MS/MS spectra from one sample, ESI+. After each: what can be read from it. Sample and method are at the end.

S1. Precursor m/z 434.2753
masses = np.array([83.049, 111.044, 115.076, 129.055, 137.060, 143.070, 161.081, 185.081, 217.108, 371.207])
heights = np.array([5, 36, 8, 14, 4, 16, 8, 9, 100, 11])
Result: Ion formula probably C21H40NO8+. Confidence 0.81. RT = 616 s.
Assigned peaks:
- 83.049 C5H7O+
- 111.044 C6H7O2+
- 115.076 C6H11O2+
- 129.055 C6H9O3+
- 137.060 C8H9O2+
- 143.070 C7H11O3+
- 161.081 C7H13O4+
- 185.081 C9H13O4+
- 217.108 C10H17O5+
- 371.207 C19H31O7+ (loss of C2H9NO)

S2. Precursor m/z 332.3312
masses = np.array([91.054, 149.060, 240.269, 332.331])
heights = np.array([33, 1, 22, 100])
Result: Benzyl-dimethyl-tetradecylammonium, CCCCCCCCCCCCCC[N+](C)(C)Cc1ccccc1 or a close isomer (C23H42N, [M]+). Confidence 0.98. RT = 616 s.
Assigned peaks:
- 91.054 C7H7+
- 240.269 C16H34N+ (loss of C7H8)
- 332.331 C23H42N+ precursor
Ranked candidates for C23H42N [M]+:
- 0.98 Benzyl-dimethyl-tetradecylammonium, CCCCCCCCCCCCCC[N+](C)(C)Cc1ccccc1
- 0.02 none of these

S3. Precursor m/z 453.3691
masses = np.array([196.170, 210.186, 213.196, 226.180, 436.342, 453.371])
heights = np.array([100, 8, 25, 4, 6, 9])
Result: C26H49N2O4+; most likely C26H48N2O4 as [M+H]+. No structure assigned. Confidence 0.87. RT = 617 s.
Assigned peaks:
- 196.170 C12H22NO+
- 210.186 C13H24NO+
- 213.196 C12H25N2O+
- 226.180 C13H24NO2+
- 436.342 C26H46NO4+ (loss of NH3)
- 453.371 C26H49N2O4+ precursor

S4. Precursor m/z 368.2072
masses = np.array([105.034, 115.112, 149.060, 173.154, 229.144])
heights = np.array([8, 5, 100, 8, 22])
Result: Ion formula probably C19H30NO6+. Confidence 0.87. RT = 617 s.
Assigned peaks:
- 105.034 C7H5O+
- 115.112 C7H15O+
- 149.060 C9H9O2+
- 173.154 C10H21O2+
- 229.144 C12H21O4+

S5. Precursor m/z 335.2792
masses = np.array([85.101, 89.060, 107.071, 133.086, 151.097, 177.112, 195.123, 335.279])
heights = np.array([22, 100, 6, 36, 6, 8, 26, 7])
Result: Composition C18H39O5+; not identified further. Confidence 1.00. RT = 621 s.
Assigned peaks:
- 85.101 C6H13+
- 107.071 C4H11O3+
- 151.097 C6H15O4+
- 195.123 C8H19O5+
- 335.279 C18H39O5+ precursor

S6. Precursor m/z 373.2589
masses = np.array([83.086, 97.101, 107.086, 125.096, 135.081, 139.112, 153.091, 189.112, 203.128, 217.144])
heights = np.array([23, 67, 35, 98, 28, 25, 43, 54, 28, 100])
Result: C20H37O6+; most likely C20H36O6 as [M+H]+. No structure assigned. Confidence 0.95. RT = 622 s.
Assigned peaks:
- 83.086 C6H11+
- 97.101 C7H13+
- 107.086 C8H11+
- 125.096 C8H13O+
- 135.081 C9H11O+
- 139.112 C9H15O+
- 153.091 C9H13O2+
- 189.112 C9H17O4+
- 203.128 C10H19O4+
- 217.144 C11H21O4+

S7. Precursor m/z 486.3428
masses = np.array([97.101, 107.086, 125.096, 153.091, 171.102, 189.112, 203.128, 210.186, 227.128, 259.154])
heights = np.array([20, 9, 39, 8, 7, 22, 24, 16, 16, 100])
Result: Composition C26H48NO7+; not identified further. Confidence 0.95. RT = 623 s.
Assigned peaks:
- 97.101 C7H13+
- 107.086 C8H11+
- 125.096 C8H13O+
- 153.091 C9H13O2+
- 171.102 C9H15O3+
- 189.112 C9H17O4+
- 203.128 C10H19O4+
- 210.186 C13H24NO+
- 227.128 C12H19O4+
- 259.154 C13H23O5+

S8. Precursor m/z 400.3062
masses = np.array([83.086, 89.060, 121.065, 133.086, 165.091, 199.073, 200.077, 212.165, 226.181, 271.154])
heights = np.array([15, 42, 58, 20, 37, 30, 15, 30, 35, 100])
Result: Composition C22H42NO5+; not identified further. Confidence 1.00. RT = 624 s.
Assigned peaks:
- 83.086 C6H11+
- 121.065 C8H9O+
- 165.091 C10H13O2+
- 212.165 C12H22NO2+
- 226.181 C13H24NO2+
- 271.154 C14H23O5+

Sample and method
Acquired on: Q-Exactive
Method: Q-Exactive LC-MS/MS
Run type: blank
Title: DOM Scripps Pier - 02162016
